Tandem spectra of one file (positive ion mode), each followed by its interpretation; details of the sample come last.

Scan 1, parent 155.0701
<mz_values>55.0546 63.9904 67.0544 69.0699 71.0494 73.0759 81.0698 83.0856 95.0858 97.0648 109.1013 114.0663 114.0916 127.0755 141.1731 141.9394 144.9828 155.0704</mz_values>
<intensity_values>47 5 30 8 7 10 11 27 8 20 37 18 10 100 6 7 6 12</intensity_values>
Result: Ion formula C8H11O3+; adduct and structure open. (p = 0.95). RT 265 s. Collision energy 40.
Peaks: 155.0704: precursor; 127.0755: C7H11O2+ (loss of CO); 97.0648: C6H9O+ (loss of C2H2O2); 83.0856: C6H11+ (loss of C2O3); 81.0698: C6H9+ (loss of C2H2O3); 71.0494: C4H7O+ (loss of C4H4O2); 69.0699: C5H9+ (loss of C3H2O3); 67.0544: C5H7+ (loss of C3H4O3); 55.0546: C4H7+ (loss of C4H4O3)

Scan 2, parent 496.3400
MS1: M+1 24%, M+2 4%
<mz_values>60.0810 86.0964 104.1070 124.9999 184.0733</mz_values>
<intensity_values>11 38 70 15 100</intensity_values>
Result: Level 3: LPC 16:0 | C24H50NO7P | [M+H]+. RT 233 s. Collision energy 40.
Peaks: 184.0733: C5H15NO4P+; 124.9999: C2H6O4P+; 104.1070: C5H14NO+; 86.0964: C5H12N+; 60.0810: C3H10N+

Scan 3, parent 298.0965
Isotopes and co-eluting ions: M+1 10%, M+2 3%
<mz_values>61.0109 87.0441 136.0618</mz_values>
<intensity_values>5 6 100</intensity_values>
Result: C11H15N5O3S, seen as [M+H]+. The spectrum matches 5'-methylthioadenosine, CSCC1OC(n2cnc3c(N)ncnc32)C(O)C1O (MSI level 2). RT 260 s. Collision energy 40.
Peaks: 136.0618: C5H6N5+ protonated adenine; 61.0109: C2H5S+

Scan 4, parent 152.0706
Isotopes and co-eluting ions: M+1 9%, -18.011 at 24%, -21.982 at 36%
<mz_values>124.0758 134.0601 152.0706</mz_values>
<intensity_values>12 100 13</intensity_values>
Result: Ion formula C8H10NO2+; adduct and structure open. (p = 1.00). RT 315 s. Collision energy 40.
Peaks: 152.0706: precursor; 134.0601: C8H8NO+ (loss of H2O); 124.0758: C7H10NO+ (loss of CO)

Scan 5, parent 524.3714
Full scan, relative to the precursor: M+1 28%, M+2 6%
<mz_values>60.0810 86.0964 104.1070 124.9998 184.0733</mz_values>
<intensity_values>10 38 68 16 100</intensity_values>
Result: [M+H]+ of LPC 18:0, C26H54NO7P (rule-based lipid annotation). RT 234 s. Collision energy 40.
Peaks: 184.0733: C5H15NO4P+; 124.9998: C2H6O4P+; 104.1070: C5H14NO+; 86.0964: C5H12N+; 60.0810: C3H10N+

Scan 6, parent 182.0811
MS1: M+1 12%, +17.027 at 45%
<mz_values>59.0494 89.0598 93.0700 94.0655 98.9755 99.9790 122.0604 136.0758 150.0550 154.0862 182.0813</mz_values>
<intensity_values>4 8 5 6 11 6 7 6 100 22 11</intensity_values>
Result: Likely formula C9H11NO3 ([M+H]+, ion C9H12NO3+). (p = 0.86). RT 255 s. Collision energy 40.
Peaks: 182.0813: precursor; 154.0862: C8H12NO2+ (loss of CO); 150.0550: C8H8NO2+ (loss of CH4O); 136.0758: C8H10NO+ (loss of CH2O2); 122.0604: C7H8NO+ (loss of C2H4O2); 94.0655: C6H8N+ (loss of C3H4O3); 93.0700: C7H9+ (loss of C2H3NO3); 89.0598: C4H9O2+ (loss of C5H3NO); 59.0494: C3H7O+ (loss of C6H5NO2)

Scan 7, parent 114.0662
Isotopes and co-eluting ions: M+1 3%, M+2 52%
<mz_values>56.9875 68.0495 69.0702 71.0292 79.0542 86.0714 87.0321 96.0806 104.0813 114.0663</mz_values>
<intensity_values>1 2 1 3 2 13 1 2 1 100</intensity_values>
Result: Likely formula C4H7N3O ([M+H]+, ion C4H8N3O+). (p = 0.97). RT 248 s. Collision energy 40.
Peaks: 114.0663: precursor; 86.0714: C3H8N3+ (loss of CO)
Ranked candidates for C4H7N3O [M+H]+: 0.39 Creatinine, CN1CC(=O)NC1=N; 0.61 something else

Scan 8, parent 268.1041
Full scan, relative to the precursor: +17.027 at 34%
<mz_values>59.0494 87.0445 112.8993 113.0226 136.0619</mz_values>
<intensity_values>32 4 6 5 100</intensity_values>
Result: Likely formula C10H13N5O4 ([M+H]+, ion C10H14N5O4+). (p = 0.74). RT 243 s. Collision energy 40.
Peaks: 136.0619: C5H6N5+ (loss of C5H8O4); 113.0226: C5H5O3+ (loss of C5H9N5O); 87.0445: C4H7O2+ (loss of C6H7N5O2); 59.0494: C3H7O+
Ranked candidates for C10H13N5O4 [M+H]+: 0.32 Adenosine, Nc1ncnc2c1ncn2C1OC(CO)C(O)C1O; 0.05 2-(hydroxymethyl)-5-(2-imino-1H-purin-9-yl)oxolane-3,4-diol, N=c1nc2c(c[nH]1)ncn2C1OC(CO)C(O)C1O; 0.63 something else

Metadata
Sample origin: Mus musculus
Acquired on: Thermo Q Exactive Plus Orbitrap
Sample metadata: genotype: ApoE knockout; treatment: untreated; material: bone marrow-derived macrophages; chromatography: HILIC; XBridge Amide (100 x 4.6mm, 3.5um)
Study: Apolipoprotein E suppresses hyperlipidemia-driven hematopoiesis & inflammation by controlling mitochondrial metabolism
